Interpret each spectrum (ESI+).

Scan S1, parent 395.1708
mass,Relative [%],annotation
95.049,19,C6H7O+
107.086,18,C8H11+
109.065,19,C7H9O+
157.101,18,C12H13+
217.122,19,C14H17O2+ loss of C6H10O6
243.137,26,C16H19O2+ loss of C4H8O6
257.152,20,
267.138,24,C18H19O2+ loss of C2H8O6
271.133,27,C17H19O3+ loss of C3H8O5
285.148,40,C18H21O3+ loss of C2H6O5
289.143,23,C17H21O4+ loss of C3H6O4
303.159,20,C18H23O4+ loss of C2H4O4
313.143,45,C19H21O4+ loss of CH6O4
317.140,21,
331.154,50,C19H23O5+ loss of CH2O2 + H2O
341.138,27,
349.164,31,C19H25O6+ loss of CH2O2
359.149,54,C20H23O6+ loss of 2 H2O
360.147,18,
377.159,51,C20H25O7+ loss of H2O
378.159,22,
395.169,100,C20H27O8+ (precursor)
Assignment: Composition C20H27O8+; not identified further. Confidence 1.00. Retention time: 348 s.

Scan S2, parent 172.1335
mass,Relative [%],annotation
81.070,5,C6H9+ loss of C3H9NO2
83.086,4,C6H11+ loss of C3H7NO2
85.065,2,
91.054,3,
93.070,3,
95.086,7,C7H11+ loss of C2H7NO2
109.101,100,C8H13+ loss of CH5NO2
111.080,4,C7H11O+ loss of C2H7NO
119.086,8,C9H11+ loss of 2 H2O + NH3
137.096,6,C9H13O+ loss of H2O + NH3
155.107,13,C9H15O2+ loss of NH3
172.133,2,C9H18NO2+ (precursor)
Assignment: C9H18NO2+; most likely C9H14O2 as [M+NH4]+. No structure assigned. Confidence 0.83. Retention time: 348 s.

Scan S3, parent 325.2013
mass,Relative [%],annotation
99.044,100,C5H7O2+
107.086,22,C8H11+
109.065,24,C7H9O+
111.080,23,C7H11O+
119.086,25,C9H11+
121.065,22,C8H9O+
121.101,21,C9H13+
133.101,33,C10H13+ loss of C8H16O5
137.096,53,C9H13O+ loss of C9H16O4
155.107,38,C9H15O2+ loss of C9H14O3
161.096,36,C11H13O+ loss of C7H16O4
173.133,30,C13H17+ loss of C5H12O5
179.107,34,C11H15O2+ loss of C7H14O3
191.143,22,C13H19O+ loss of C5H10O4
219.137,21,C14H19O2+ loss of C4H10O3
261.149,31,C16H21O3+ loss of C2H8O2
279.159,21,C16H23O4+ loss of C2H6O
289.144,35,
289.180,29,C18H25O3+ loss of 2 H2O
307.154,33,
307.191,69,C18H27O4+ loss of H2O
325.197,33,
Assignment: Composition C18H29O5+; not identified further. Confidence 0.97. Retention time: 365 s.

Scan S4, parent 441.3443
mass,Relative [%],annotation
88.112,10,C5H14N+
100.112,21,C6H14N+
111.044,7,C6H7O2+
128.071,14,C6H10NO2+
140.071,5,C7H10NO2+
170.154,45,C10H20NO+
182.154,22,C11H20NO+
197.165,6,C11H21N2O+
198.149,96,C11H20NO2+
209.165,22,C12H21N2O+
210.149,100,C12H20NO2+
227.176,16,C12H23N2O2+
228.160,13,C12H22NO3+
244.202,29,C12H26N3O2+ loss of C11H19NO2
297.254,22,C17H33N2O2+ loss of C6H12N2O2
314.281,23,C17H36N3O2+ loss of C6H9NO2
336.229,12,
337.213,25,
354.239,15,C18H32N3O4+ loss of C5H13N
423.334,13,C23H43N4O3+ loss of H2O
424.318,44,C23H42N3O4+ loss of NH3
441.344,72,C23H45N4O4+ (precursor)
Assignment: C23H45N4O4+; most likely C23H44N4O4 as [M+H]+. No structure assigned. Confidence 0.98. Retention time: 352 s.

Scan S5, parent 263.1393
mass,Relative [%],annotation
79.054,5,C6H7+ loss of C8H12N2O3
81.070,4,
82.065,3,
96.081,24,C6H10N+ loss of C8H9NO3
119.086,2,
124.076,100,C7H10NO+ loss of C7H9NO2
140.071,3,
152.071,24,C8H10NO2+ loss of C6H9NO
157.101,3,
171.117,3,
173.096,2,
175.112,4,C12H15O+ loss of C2H4N2O2
189.127,2,
199.112,3,
203.106,5,C13H15O2+ loss of CH4N2O
217.098,2,
217.123,6,
218.118,3,
235.145,21,C13H19N2O2+ loss of CO
245.128,13,C14H17N2O2+ loss of H2O
245.155,3,
263.139,79,C14H19N2O3+ (precursor)
Assignment: Best ion formula, uncertain: C14H19N2O3+. Confidence 0.80. Retention time: 359 s.

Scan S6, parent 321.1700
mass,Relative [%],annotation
119.085,12,C9H11+
123.081,13,
145.101,13,C11H13+ loss of C7H12O5
157.101,12,C12H13+ loss of C6H12O5
159.117,11,C12H15+ loss of C6H10O5
171.117,11,C13H15+ loss of C5H10O5
173.096,10,C12H13O+ loss of C6H12O4
185.133,12,C14H17+ loss of C4H8O5
187.112,13,C13H15O+ loss of C5H10O4
201.091,10,C13H13O2+ loss of C5H12O3
201.127,15,C14H17O+ loss of C4H8O4
229.123,15,C15H17O2+ loss of C3H8O3
243.138,18,C16H19O2+ loss of C2H6O3
257.118,15,C16H17O3+ loss of C2H8O2
257.154,26,C17H21O2+ loss of CH2O2 + H2O
261.149,16,C16H21O3+ loss of C2H4O2
275.128,18,C16H19O4+ loss of C2H6O
275.164,19,C17H23O3+ loss of CH2O2
285.149,24,C18H21O3+ loss of 2 H2O
303.123,21,
303.159,37,C18H23O4+ loss of H2O
321.169,100,C18H25O5+ (precursor)
Assignment: Composition C18H25O5+; not identified further. Confidence 1.00. Retention time: 359 s.

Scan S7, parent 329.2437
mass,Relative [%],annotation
85.065,3,
88.112,9,C5H14N+
96.081,3,
111.044,2,
114.091,97,C6H12NO+
132.102,2,
170.154,48,C10H20NO+ loss of C7H13NO3
197.165,5,C11H21N2O+ loss of C6H12O3
198.149,100,C11H20NO2+ loss of C6H13NO2
214.144,5,C11H20NO3+ loss of C6H13NO
224.128,3,
242.139,11,C12H20NO4+ loss of C5H13N
311.233,2,
329.244,35,C17H33N2O4+ (precursor)
Assignment: C17H33N2O4+; most likely C17H32N2O4 as [M+H]+. No structure assigned. Likely class: Fatty Acyls. Confidence 1.00. Retention time: 367 s.
Candidates for C17H32N2O4 [M+H]+, with the chance of each: CCCCCNC(=O)CCCCC(=O)NCCCCCC(=O)O (in silico) 21%; none of these 79%

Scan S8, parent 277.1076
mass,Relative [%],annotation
95.049,3,
121.029,100,C7H5O2+ loss of C8H12O3
121.065,9,C8H9O+ loss of C7H8O4
123.044,18,C7H7O2+ loss of C8H10O3
135.081,12,C9H11O+ loss of C6H6O4
161.096,6,C11H13O+ loss of C4H4O4
171.081,8,C12H11O+ loss of C3H6O4
171.117,3,
173.096,4,
183.066,13,C9H11O4+ loss of C6H6O
185.096,3,
189.091,17,C12H13O2+ loss of C3H4O3
205.098,3,
213.092,5,C14H13O2+ loss of CH2O2 + H2O
215.107,4,
217.086,34,C13H13O3+ loss of C2H4O2
217.123,4,
231.102,22,C14H15O3+ loss of CH2O2
231.137,4,
259.097,25,C15H15O4+ loss of H2O
259.134,5,
277.107,15,C15H17O5+ (precursor)
Assignment: C15H17O5+; most likely C15H16O5 as [M+H]+. No structure assigned. Confidence 0.91. Retention time: 350 s.

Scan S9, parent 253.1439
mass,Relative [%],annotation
93.070,14,C7H9+ loss of C7H12O4
97.065,24,C6H9O+ loss of C8H12O3
107.086,28,C8H11+ loss of C6H10O4
109.101,9,C8H13+ loss of C6H8O4
111.081,12,C7H11O+ loss of C7H10O3
123.081,17,
125.096,9,C8H13O+ loss of C6H8O3
133.101,9,C10H13+ loss of C4H8O4
137.059,8,C8H9O2+ loss of C6H12O2
137.096,9,C9H13O+ loss of C5H8O3
139.075,12,C8H11O2+ loss of C6H10O2
147.117,11,C11H15+ loss of C3H6O4
151.076,16,C9H11O2+ loss of C5H10O2
151.112,14,C10H15O+ loss of C4H6O3
153.091,10,C9H13O2+ loss of C5H8O2
175.112,17,C12H15O+ loss of C2H6O3
189.128,20,C13H17O+ loss of CH2O2 + H2O
193.123,31,C12H17O2+ loss of C2H4O2
207.138,91,C13H19O2+ loss of CH2O2
217.123,45,C14H17O2+ loss of 2 H2O
235.133,100,C14H19O3+ loss of H2O
253.143,85,C14H21O4+ (precursor)
Assignment: C14H21O4+; most likely C14H20O4 as [M+H]+. No structure assigned. Confidence 0.97. Retention time: 362 s.

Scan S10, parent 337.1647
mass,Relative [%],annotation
107.086,16,C8H11+
109.065,18,C7H9O+
119.086,16,C9H11+
145.101,16,C11H13+ loss of C7H12O6
157.102,20,C12H13+ loss of C6H12O6
170.154,16,
171.117,16,C13H15+ loss of C5H10O6
175.112,15,C12H15O+ loss of C6H10O5
185.133,16,C14H17+ loss of C4H8O6
198.149,24,
213.128,21,C15H17O+ loss of C3H8O5
217.123,17,C14H17O2+ loss of C4H8O4
227.143,23,C16H19O+ loss of C2H6O5
231.138,25,C15H19O2+ loss of C3H6O4
245.154,27,C16H21O2+ loss of C2H4O4
255.138,22,C17H19O2+ loss of CH6O4
259.133,18,C16H19O3+ loss of C2H6O3
273.149,49,C17H21O3+ loss of CH2O2 + H2O
291.159,30,C17H23O4+ loss of CH2O2
301.143,39,C18H21O4+ loss of 2 H2O
319.154,59,C18H23O5+ loss of H2O
337.163,100,C18H25O6+ (precursor)
Assignment: C18H25O6+; most likely C18H24O6 as [M+H]+. No structure assigned. Confidence 0.97. Retention time: 370 s.

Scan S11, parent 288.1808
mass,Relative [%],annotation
83.049,2,
96.081,31,C6H10N+ loss of C8H16O5
97.065,4,
111.044,10,C6H7O2+ loss of C8H19NO3
114.091,100,C6H12NO+ loss of C8H14O4
115.075,6,C6H11O2+ loss of C8H15NO3
129.055,4,
129.091,21,C7H13O2+ loss of C7H13NO3
143.070,3,
146.118,12,C7H16NO2+ loss of C7H10O3
161.081,2,
178.123,7,C11H16NO+ loss of C3H10O4
180.139,4,C11H18NO+ loss of C3H8O4
193.086,2,
206.118,26,C12H16NO2+ loss of C2H10O3
224.128,37,C12H18NO3+ loss of C2H8O2
228.160,18,C12H22NO3+ loss of C2H4O2
253.143,2,
256.155,36,C13H22NO4+ loss of CH4O
288.182,10,C14H26NO5+ (precursor)
Assignment: Composition C14H26NO5+; not identified further. Likely class: Fatty Acyls. Confidence 1.00. Retention time: 369 s.

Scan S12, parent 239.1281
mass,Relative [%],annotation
85.029,84,C4H5O2+ loss of C9H14O2
95.086,42,C7H11+ loss of C6H8O4
97.065,37,C6H9O+ loss of C7H10O3
107.086,49,C8H11+ loss of C5H8O4
109.065,16,C7H9O+ loss of C6H10O3
109.101,14,C8H13+ loss of C5H6O4
113.096,17,C7H13O+ loss of C6H6O3
121.065,26,C8H9O+ loss of C5H10O3
125.096,100,C8H13O+ loss of C5H6O3
137.096,80,C9H13O+ loss of C4H6O3
139.075,37,C8H11O2+ loss of C5H8O2
153.091,23,C9H13O2+ loss of C4H6O2
155.107,18,C9H15O2+ loss of C4H4O2
161.096,38,C11H13O+ loss of C2H6O3
163.075,34,C10H11O2+ loss of C3H8O2
179.107,59,C11H15O2+ loss of C2H4O2
181.086,16,C10H13O3+ loss of C3H6O
193.122,17,C12H17O2+ loss of CH2O2
197.117,29,C11H17O3+ loss of C2H2O
203.107,29,C13H15O2+ loss of 2 H2O
221.117,69,C13H17O3+ loss of H2O
239.128,56,C13H19O4+ (precursor)
Assignment: Composition C13H19O4+; not identified further. Confidence 1.00. Retention time: 369 s.

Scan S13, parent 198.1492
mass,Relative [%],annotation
79.055,3,
81.070,5,C6H9+ loss of C5H11NO2
82.065,3,
83.086,3,
85.065,5,C5H9O+ loss of C6H11NO
88.112,10,C5H14N+ loss of C6H6O2
91.054,3,
93.070,8,C7H9+ loss of C4H11NO2
95.086,5,C7H11+ loss of C4H9NO2
97.065,6,C6H9O+ loss of C5H11NO
100.076,5,C5H10NO+ loss of C6H10O
107.086,8,C8H11+ loss of C3H9NO2
109.101,3,
111.081,3,
111.117,4,
114.092,3,
135.117,24,C10H15+ loss of CH5NO2
152.144,25,C10H18N+ loss of CH2O2
153.128,9,C10H17O+ loss of CH3NO
170.154,100,C10H20NO+ loss of CO
180.139,5,C11H18NO+ loss of H2O
198.149,50,C11H20NO2+ (precursor)
Assignment: Composition C11H20NO2+; not identified further. Confidence 1.00. Retention time: 349 s.

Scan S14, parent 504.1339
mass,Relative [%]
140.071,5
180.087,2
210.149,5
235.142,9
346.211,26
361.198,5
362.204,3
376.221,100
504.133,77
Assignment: Unassigned. Retention time: 353 s.

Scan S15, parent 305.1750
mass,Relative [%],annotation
107.086,15,C8H11+ loss of C10H14O4
135.081,15,C9H11O+ loss of C9H14O3
137.060,22,C8H9O2+ loss of C10H16O2
157.101,15,C12H13+ loss of C6H12O4
171.117,18,C13H15+ loss of C5H10O4
187.112,15,C13H15O+ loss of C5H10O3
198.149,15,
203.106,18,
227.143,18,C16H19O+ loss of C2H6O3
241.123,14,C16H17O2+ loss of C2H8O2
241.159,15,C17H21O+ loss of CH2O2 + H2O
245.117,13,C15H17O3+ loss of C3H8O
245.154,17,C16H21O2+ loss of C2H4O2
247.133,24,C15H19O3+ loss of C3H6O
259.133,20,C16H19O3+ loss of C2H6O
259.169,15,C17H23O2+ loss of CH2O2
260.047,17,
269.154,16,C18H21O2+ loss of 2 H2O
287.128,27,
287.164,41,C18H23O3+ loss of H2O
288.042,20,
305.174,100,C18H25O4+ (precursor)
Assignment: Composition C18H25O4+; not identified further. Confidence 1.00. Retention time: 372 s.

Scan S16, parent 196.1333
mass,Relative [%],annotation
105.070,3,
107.086,2,
122.097,3,
133.065,2,
150.091,10,C9H12NO+ loss of C2H6O
150.128,3,
152.107,2,
154.086,4,C8H12NO2+ loss of C3H6
178.123,100,C11H16NO+ loss of H2O
196.133,75,C11H18NO2+ (precursor)
Assignment: Composition C11H18NO2+; not identified further. Confidence 1.00. Retention time: 372 s.

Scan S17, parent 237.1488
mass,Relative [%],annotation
107.085,7,C8H11+ loss of C6H10O3
109.065,7,C7H9O+ loss of C7H12O2
119.086,6,C9H11+ loss of C5H10O3
121.065,7,C8H9O+ loss of C6H12O2
121.101,6,C9H13+ loss of C5H8O3
131.086,7,C10H11+ loss of C4H10O3
135.081,9,C9H11O+ loss of C5H10O2
137.060,7,C8H9O2+ loss of C6H12O
139.076,6,C8H11O2+ loss of C6H10O
145.101,8,C11H13+ loss of C3H8O3
149.096,7,C10H13O+ loss of C4H8O2
159.117,26,C12H15+ loss of C2H6O3
163.076,10,C10H11O2+ loss of C4H10O
173.133,7,C13H17+ loss of CH2O2 + H2O
177.091,7,C11H13O2+ loss of C3H8O
177.127,12,C12H17O+ loss of C2H4O2
179.107,6,C11H15O2+ loss of C3H6O
181.086,15,C10H13O3+ loss of C4H8
191.107,10,C12H15O2+ loss of C2H6O
219.102,8,
219.138,20,C14H19O2+ loss of H2O
237.148,100,C14H21O3+ (precursor)
Assignment: C14H21O3+; most likely C14H20O3 as [M+H]+. No structure assigned. Confidence 0.89. Retention time: 371 s.

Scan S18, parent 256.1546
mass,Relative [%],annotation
85.029,25,C4H5O2+ loss of C9H17NO2
95.086,17,C7H11+ loss of C6H11NO4
97.065,13,C6H9O+ loss of C7H13NO3
107.086,15,C8H11+ loss of C5H11NO4
109.065,6,C7H9O+ loss of C6H13NO3
111.044,7,C6H7O2+ loss of C7H15NO2
113.096,6,C7H13O+ loss of C6H9NO3
121.065,9,C8H9O+ loss of C5H13NO3
125.096,42,C8H13O+ loss of C5H9NO3
137.096,40,C9H13O+ loss of C4H9NO3
139.075,30,C8H11O2+ loss of C5H11NO2
153.091,11,C9H13O2+ loss of C4H9NO2
155.107,12,C9H15O2+ loss of C4H7NO2
161.096,14,C11H13O+ loss of C2H9NO3
163.075,19,C10H11O2+ loss of C3H11NO2
179.107,30,C11H15O2+ loss of C2H7NO2
181.086,9,C10H13O3+ loss of C3H9NO
193.122,10,C12H17O2+ loss of CH5NO2
197.117,21,C11H17O3+ loss of C2H5NO
203.107,13,C13H15O2+ loss of 2 H2O + NH3
221.117,50,C13H17O3+ loss of H2O + NH3
239.128,100,C13H19O4+ loss of NH3
Assignment: Composition C13H22NO4+; not identified further. Confidence 1.00. Retention time: 370 s.

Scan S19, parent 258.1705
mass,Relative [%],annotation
153.055,7,
167.107,100,C10H15O2+ loss of C3H9NO2
223.133,12,C13H19O3+ loss of H2O + NH3
241.144,14,C13H21O4+ loss of NH3
Assignment: Composition C13H24NO4+; not identified further. Confidence 1.00. Retention time: 355 s.

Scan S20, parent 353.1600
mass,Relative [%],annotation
99.044,48,C5H7O2+
107.086,27,C8H11+
109.065,46,C7H9O+
119.086,28,C9H11+
121.101,26,C9H13+
135.081,26,C9H11O+
145.102,27,C11H13+
149.096,58,C10H13O+
201.128,26,C14H17O+ loss of C4H8O6
229.123,35,C15H17O2+ loss of C3H8O5
243.138,41,C16H19O2+ loss of C2H6O5
247.133,26,C15H19O3+ loss of C3H6O4
261.149,24,C16H21O3+ loss of C2H4O4
271.133,61,C17H19O3+ loss of CH6O4
289.144,60,C17H21O4+ loss of CH2O2 + H2O
299.128,26,C18H19O4+ loss of 3 H2O
307.154,42,C17H23O5+ loss of CH2O2
317.139,48,C18H21O5+ loss of 2 H2O
317.175,28,
335.149,72,C18H23O6+ loss of H2O
336.151,28,
353.158,100,C18H25O7+ (precursor)
Assignment: C18H25O7+; most likely C18H24O7 as [M+H]+. No structure assigned. Confidence 0.92. Retention time: 357 s.
Candidates for C18H24O7 [M+H]+, with the chance of each: CC1C(=O)OC2CC34C5CC(C(C)(C)C)C3C(O)OC4(C(=O)O5)C21O 8%; CC1C2OC3=C(C(=O)OC3(C)O)C(=O)C1(C)C1CCCCC1(O)C2O 5%; none of these 87%

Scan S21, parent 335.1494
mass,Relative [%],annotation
157.102,11,C12H13+ loss of C6H10O6
159.117,10,C12H15+ loss of C6H8O6
171.117,11,C13H15+ loss of C5H8O6
173.097,10,C12H13O+ loss of C6H10O5
197.133,10,C15H17+ loss of C3H6O6
211.112,9,C15H15O+ loss of C3H8O5
215.107,9,C14H15O2+ loss of C4H8O4
225.128,11,C16H17O+ loss of C2H6O5
227.144,10,C16H19O+ loss of C2H4O5
229.122,13,C15H17O2+ loss of C3H6O4
243.139,20,C16H19O2+ loss of C2H4O4
257.117,10,C16H17O3+ loss of C2H6O3
271.133,25,C17H19O3+ loss of CH2O2 + H2O
271.169,12,
275.129,12,C16H19O4+ loss of C2H4O2
289.144,28,C17H21O4+ loss of CH2O2
299.128,15,C18H19O4+ loss of 2 H2O
299.164,10,
317.099,11,
317.139,31,C18H21O5+ loss of H2O
317.176,13,
335.148,100,C18H23O6+ (precursor)
Assignment: C18H23O6+; most likely C18H22O6 as [M+H]+. No structure assigned. Confidence 0.74. Retention time: 346 s.

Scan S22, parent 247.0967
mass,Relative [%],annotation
107.049,11,C7H7O+ loss of C7H8O3
113.023,4,C5H5O3+ loss of C9H10O
121.028,34,C7H5O2+ loss of C7H10O2
125.060,6,C7H9O2+ loss of C7H6O2
131.086,11,C10H11+ loss of C4H4O4
135.080,100,C9H11O+ loss of C5H4O3
141.070,4,
144.057,6,
145.065,12,C10H9O+ loss of C4H6O3
147.080,4,C10H11O+ loss of C4H4O3
153.055,12,C8H9O3+ loss of C6H6O
159.081,68,C11H11O+ loss of C3H4O3
161.096,4,
173.060,8,C11H9O2+ loss of C3H6O2
187.075,100,C12H11O2+ loss of C2H4O2
188.083,49,C12H12O2+•
189.055,4,
191.107,10,C12H15O2+ loss of C2O2
215.070,56,C13H11O3+ loss of CH4O
219.102,20,C13H15O3+ loss of CO
233.081,25,C13H13O4+ loss of CH2
247.097,72,C14H15O4+ (precursor)
Assignment: Composition C14H15O4+; not identified further. Possibly formed in the source. Confidence 1.00. Retention time: 366 s.

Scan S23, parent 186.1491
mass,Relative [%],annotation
79.054,4,C6H7+ loss of C4H13NO2
81.070,5,C6H9+ loss of C4H11NO2
86.060,3,
91.054,24,C7H7+ loss of C3H13NO2
93.070,24,C7H9+ loss of C3H11NO2
95.049,4,
95.086,79,C7H11+ loss of C3H9NO2
100.076,5,C5H10NO+ loss of C5H10O
109.065,3,
109.101,86,C8H13+ loss of C2H7NO2
111.081,3,
112.076,3,
112.112,7,C7H14N+ loss of C3H6O2
119.086,55,C9H11+ loss of CH9NO2
124.112,3,
134.096,14,C9H12N+ loss of CH8O2
136.112,9,C9H14N+ loss of CH6O2
137.096,100,C9H13O+ loss of CH7NO
154.123,36,C9H16NO+ loss of CH4O
169.122,3,
186.149,99,C10H20NO2+ (precursor)
Assignment: Composition C10H20NO2+; not identified further. Confidence 1.00. Retention time: 349 s.

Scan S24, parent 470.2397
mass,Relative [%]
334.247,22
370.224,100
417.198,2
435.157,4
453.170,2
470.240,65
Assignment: Unassigned. Retention time: 363 s.

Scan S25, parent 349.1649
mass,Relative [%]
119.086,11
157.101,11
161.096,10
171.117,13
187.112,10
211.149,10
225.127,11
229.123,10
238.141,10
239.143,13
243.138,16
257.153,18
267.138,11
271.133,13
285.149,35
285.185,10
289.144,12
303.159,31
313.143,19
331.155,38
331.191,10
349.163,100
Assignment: Unknown. Retention time: 373 s.

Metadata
Source given for the study: environmental samples
MS platform: Q Exactive
Extract: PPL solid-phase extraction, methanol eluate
Setting: dark incubation experiment
Material: seawater dissolved organic matter extract
Title: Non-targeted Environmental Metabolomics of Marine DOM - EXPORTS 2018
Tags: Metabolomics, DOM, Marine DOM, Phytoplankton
